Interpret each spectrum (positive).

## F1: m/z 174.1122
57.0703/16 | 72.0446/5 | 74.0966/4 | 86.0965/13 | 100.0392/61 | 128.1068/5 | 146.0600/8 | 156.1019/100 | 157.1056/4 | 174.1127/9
Likely formula C8H15NO3 ([M+H]+, ion C8H16NO3+). Retention 1.3 min.
Structure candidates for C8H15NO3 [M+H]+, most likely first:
  4-(butylamino)-4-oxobutanoic acid, CCCCNC(=O)CCC(=O)O, p=10%
  something else, p=90%
Assigned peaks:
  57.0703 C4H9+
  72.0446 C3H6NO+
  74.0966 C4H12N+
  86.0965 C5H12N+ (loss of C3H4O3)
  100.0392 C4H6NO2+ (loss of C4H10O)
  128.1068 C7H14NO+ (loss of CH2O2)
  156.1019 C8H14NO2+ (loss of H2O)
  174.1127 precursor

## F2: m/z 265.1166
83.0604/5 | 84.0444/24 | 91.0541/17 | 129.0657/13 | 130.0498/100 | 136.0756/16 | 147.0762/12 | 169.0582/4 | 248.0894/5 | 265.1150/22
C13H16N2O4, seen as [M+H]+. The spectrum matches Phenylacetylglutamine, C(CC(NC(=O)Cc1ccccc1)C(=O)O)C(N)=O (MSI level 2). Compound class: Carboxylic acids and derivatives. Retention 1.3 min.
Assigned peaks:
  83.0604 C4H7N2+
  84.0444 C4H6NO+
  91.0541 C7H7+ benzyl/tropylium
  129.0657 C5H9N2O2+
  130.0498 C5H8NO3+ from *C(CCC(N)=O)C(=O)O
  136.0756 C8H10NO+ from *NC(=O)Cc1ccccc1
  147.0762 C5H11N2O3+ from *NC(CCC(N)=O)C(=O)O
  265.1150 precursor

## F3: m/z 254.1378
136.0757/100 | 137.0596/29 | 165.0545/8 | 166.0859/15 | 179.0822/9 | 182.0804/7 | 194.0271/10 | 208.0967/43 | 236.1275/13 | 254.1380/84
Likely formula C13H19NO4 ([M+H]+, ion C13H20NO4+). Retention 1.4 min.
Assigned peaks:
  136.0757 C8H10NO+
  137.0596 C8H9O2+
  165.0545 C9H9O3+ (loss of C4H11NO)
  166.0859 C9H12NO2+ (loss of C4H8O2)
  182.0804 C9H12NO3+ (loss of C4H8O)
  208.0967 C11H14NO3+ (loss of C2H6O)
  236.1275 C13H18NO3+ (loss of H2O)
  254.1380 precursor

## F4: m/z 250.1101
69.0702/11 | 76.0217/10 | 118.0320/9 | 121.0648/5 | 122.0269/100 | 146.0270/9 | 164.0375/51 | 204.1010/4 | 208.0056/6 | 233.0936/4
Likely formula C10H19NO4S ([M+H]+, ion C10H20NO4S+). Class: Carboxylic acids and derivatives. Retention 1.4 min.
Structure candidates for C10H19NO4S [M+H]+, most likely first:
  N-acetylfelinine*, CC(=O)NC(CSC(C)(C)CCO)C(=O)O, p=18%
  something else, p=82%
Assigned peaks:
  69.0702 C5H9+
  76.0217 C2H6NS+
  118.0320 C4H8NOS+
  121.0648 C8H9O+
  122.0269 C3H8NO2S+
  146.0270 C5H8NO2S+
  164.0375 C5H10NO3S+ (loss of C5H10O)

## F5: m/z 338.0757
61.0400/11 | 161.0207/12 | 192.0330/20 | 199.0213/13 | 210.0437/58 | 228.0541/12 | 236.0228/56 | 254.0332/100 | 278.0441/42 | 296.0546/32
Unassigned. Retention 1.4 min.

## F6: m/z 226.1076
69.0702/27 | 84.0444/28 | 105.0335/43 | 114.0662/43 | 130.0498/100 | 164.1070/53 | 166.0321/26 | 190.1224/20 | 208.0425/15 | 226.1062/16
Ion formula C11H16NO4+; adduct and structure open. Retention 1.4 min.
Structure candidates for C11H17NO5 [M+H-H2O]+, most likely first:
  2-(hex-2-enoylamino)pentanedioic acid, CCCC=CC(=O)NC(CCC(=O)O)C(=O)O (in silico), p=11%
  something else, p=89%
Assigned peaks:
  69.0702 C5H9+
  84.0444 C4H6NO+
  105.0335 C7H5O+
  130.0498 C5H8NO3+ (loss of C6H8O)
  164.1070 C10H14NO+ (loss of CH2O3)
  226.1062 precursor

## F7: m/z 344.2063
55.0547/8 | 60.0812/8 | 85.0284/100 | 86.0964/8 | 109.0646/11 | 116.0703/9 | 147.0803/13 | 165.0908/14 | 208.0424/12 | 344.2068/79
CAR 10:2;O2, C17H29NO6, [M+H]+; acylcarnitine by its class-specific fragments. Retention 1.4 min.
Assigned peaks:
  55.0547 C4H7+
  60.0812 C3H10N+
  85.0284 C4H5O2+
  86.0964 C5H12N+
  109.0646 C7H9O+
  116.0703 C5H10NO2+
  147.0803 C10H11O+
  165.0908 C10H13O2+
  344.2068 precursor

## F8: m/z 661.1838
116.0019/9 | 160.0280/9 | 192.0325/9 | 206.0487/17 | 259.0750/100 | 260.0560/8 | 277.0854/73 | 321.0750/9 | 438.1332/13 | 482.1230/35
Unknown. Retention 1.4 min.

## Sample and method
Organism: Homo sapiens
Instrument: Q Exactive
This injection: material: urine; clinical group: type 1 diabetes, overweight; method: C18 RP-UHPLC, positive mode, Q Exactive
Dataset: IIN - Seed Urine Data
